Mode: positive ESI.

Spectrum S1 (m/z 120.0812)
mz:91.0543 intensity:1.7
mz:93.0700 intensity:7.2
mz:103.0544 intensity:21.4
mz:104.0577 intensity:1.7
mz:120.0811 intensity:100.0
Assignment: The ion is C8H10N+. Eluted at 31 s.
Peaks:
  120.0811 = C8H10N+ precursor
  103.0544 = C8H7+
  93.0700 = C7H9+
  91.0543 = C7H7+

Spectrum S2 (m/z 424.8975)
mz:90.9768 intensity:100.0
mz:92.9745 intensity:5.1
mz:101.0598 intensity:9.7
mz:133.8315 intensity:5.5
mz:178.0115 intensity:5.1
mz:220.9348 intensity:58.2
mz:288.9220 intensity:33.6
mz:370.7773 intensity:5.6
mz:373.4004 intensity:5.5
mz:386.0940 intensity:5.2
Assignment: Unknown. Eluted at 246 s.

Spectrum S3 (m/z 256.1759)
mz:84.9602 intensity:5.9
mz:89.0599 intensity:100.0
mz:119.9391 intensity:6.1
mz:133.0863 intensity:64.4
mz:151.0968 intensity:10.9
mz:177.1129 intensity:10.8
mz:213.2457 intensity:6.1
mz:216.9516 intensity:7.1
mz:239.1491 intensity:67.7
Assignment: Best structure, with high confidence: pentaethylene glycol, OCCOCCOCCOCCOCCO (C10H22O6, [M+NH4]+). Likely class: Organooxygen compounds. Eluted at 60 s.
Ranked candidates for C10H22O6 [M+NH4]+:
  pentaethylene glycol, OCCOCCOCCOCCOCCO, p=91%
  not listed, p=9%
Peaks:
  239.1491 = C10H23O6+
  177.1129 = C8H17O4+ (*CCOCCOCCOCCO)
  151.0968 = C6H15O4+ (*OCCOCCOCCO)
  133.0863 = C6H13O3+ (*CCOCCOCCO)
  89.0599 = C4H9O2+ (*CCOCCO)

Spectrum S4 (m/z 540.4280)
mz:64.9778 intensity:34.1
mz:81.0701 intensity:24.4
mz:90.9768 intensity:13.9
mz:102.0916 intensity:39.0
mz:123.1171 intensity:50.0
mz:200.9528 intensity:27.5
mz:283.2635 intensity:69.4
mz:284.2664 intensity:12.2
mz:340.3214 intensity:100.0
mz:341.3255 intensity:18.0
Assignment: C31H58NO6+; most likely C31H57NO6 as [M+H]+. No structure assigned. Likely class: Fatty Acyls. Eluted at 354 s.
Ranked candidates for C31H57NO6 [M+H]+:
  CCCCCCCCCCCCCCCC(=O)OCCN1C(C)(C)CC(OC(=O)CCC(=O)O)CC1(C)C (in silico), p=23%
  not listed, p=77%
Peaks:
  340.3214 = C21H42NO2+
  283.2635 = C18H35O2+
  123.1171 = C9H15+
  102.0916 = C5H12NO+
  81.0701 = C6H9+

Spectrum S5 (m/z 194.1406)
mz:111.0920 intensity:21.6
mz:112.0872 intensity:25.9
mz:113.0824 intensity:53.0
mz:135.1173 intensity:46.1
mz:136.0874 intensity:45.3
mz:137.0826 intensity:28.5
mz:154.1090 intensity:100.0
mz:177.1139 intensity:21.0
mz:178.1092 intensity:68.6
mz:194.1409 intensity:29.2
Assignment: Tentative composition C9H16N5+. Eluted at 472 s.
Peaks:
  194.1409 = C9H16N5+ precursor
  178.1092 = C8H12N5+
  154.1090 = C6H12N5+
  137.0826 = C6H9N4+
  136.0874 = C7H10N3+
  113.0824 = C4H9N4+
  112.0872 = C5H10N3+
  111.0920 = C6H11N2+

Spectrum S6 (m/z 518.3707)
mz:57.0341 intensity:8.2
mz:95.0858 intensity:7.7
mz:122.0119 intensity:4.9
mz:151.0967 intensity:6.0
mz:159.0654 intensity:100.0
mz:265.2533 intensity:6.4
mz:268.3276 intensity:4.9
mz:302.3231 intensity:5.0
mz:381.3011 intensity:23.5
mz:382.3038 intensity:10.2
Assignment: C27H52NO8+; most likely C27H48O8 as [M+NH4]+. No structure assigned. Eluted at 428 s.
Ranked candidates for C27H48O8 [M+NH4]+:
  2,3-diacetyloxypropyl 12-acetyloxyoctadecanoate, CCCCCCC(CCCCCCCCCCC(=O)OCC(COC(C)=O)OC(C)=O)OC(C)=O, p=45%
  1,3-diacetyloxypropan-2-yl 12-acetyloxyoctadecanoate, CCCCCCC(CCCCCCCCCCC(=O)OC(COC(C)=O)COC(C)=O)OC(C)=O, p=7%
  CCCCCCCC(CCCCCCCCCC(=O)OCC(COC(C)=O)OC(C)=O)OC(C)=O, p=6%
  2,3-diacetyloxypropyl 9-acetyloxyoctadecanoate, CCCCCCCCCC(CCCCCCCC(=O)OCC(COC(C)=O)OC(C)=O)OC(C)=O, p=4%
  1,3-diacetyloxypropan-2-yl 10-acetyloxyoctadecanoate, CCCCCCCCC(CCCCCCCCC(=O)OC(COC(C)=O)COC(C)=O)OC(C)=O, p=3%
  not listed, p=35%
Peaks:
  381.3011 = C23H41O4+
  265.2533 = C18H33O+
  159.0654 = C7H11O4+
  151.0967 = C6H15O4+
  95.0858 = C7H11+
  57.0341 = C3H5O+

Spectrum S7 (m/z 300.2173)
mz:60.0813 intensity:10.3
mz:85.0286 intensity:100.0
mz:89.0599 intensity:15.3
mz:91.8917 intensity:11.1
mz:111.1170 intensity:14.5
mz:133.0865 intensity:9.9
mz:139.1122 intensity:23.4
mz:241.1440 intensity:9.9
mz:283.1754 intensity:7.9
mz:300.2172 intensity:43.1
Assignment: acylcarnitine; CAR 9:1; C16H29NO4; [M+H]+. Eluted at 202 s.
Peaks:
  300.2172 = C16H30NO4+ precursor
  241.1440 = C13H21O4+
  139.1122 = C9H15O+
  111.1170 = C8H15+
  85.0286 = C4H5O2+
  60.0813 = C3H10N+

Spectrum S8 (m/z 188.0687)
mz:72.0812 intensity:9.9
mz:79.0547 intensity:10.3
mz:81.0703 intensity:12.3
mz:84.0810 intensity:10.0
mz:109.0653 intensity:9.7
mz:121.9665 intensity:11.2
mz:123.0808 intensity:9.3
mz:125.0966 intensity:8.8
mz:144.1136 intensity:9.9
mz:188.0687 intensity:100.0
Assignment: The ion is C9H11NNaO2+. Another ion of the same compound would help confirm this. Eluted at 32 s.
Peaks:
  188.0687 = C9H11NNaO2+ precursor
  123.0808 = C8H11O+
  109.0653 = C7H9O+
  84.0810 = C5H10N+
  81.0703 = C6H9+
  79.0547 = C6H7+

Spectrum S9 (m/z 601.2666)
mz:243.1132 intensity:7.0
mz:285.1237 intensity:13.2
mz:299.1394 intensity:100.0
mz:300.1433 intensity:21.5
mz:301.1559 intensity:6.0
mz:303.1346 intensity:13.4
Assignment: The ion is C33H37N4O7+. Likely class: Tetrapyrroles and derivatives. Eluted at 252 s.
Peaks:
  303.1346 = C16H19N2O4+
  301.1559 = C17H21N2O3+
  299.1394 = C17H19N2O3+
  285.1237 = C16H17N2O3+
  243.1132 = C14H15N2O2+

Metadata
Organism or sample type: Homo sapiens
Mass spectrometer: Q Exactive
Material: serum
Title: U19 T1000 Serum Untargeted Metabolomics
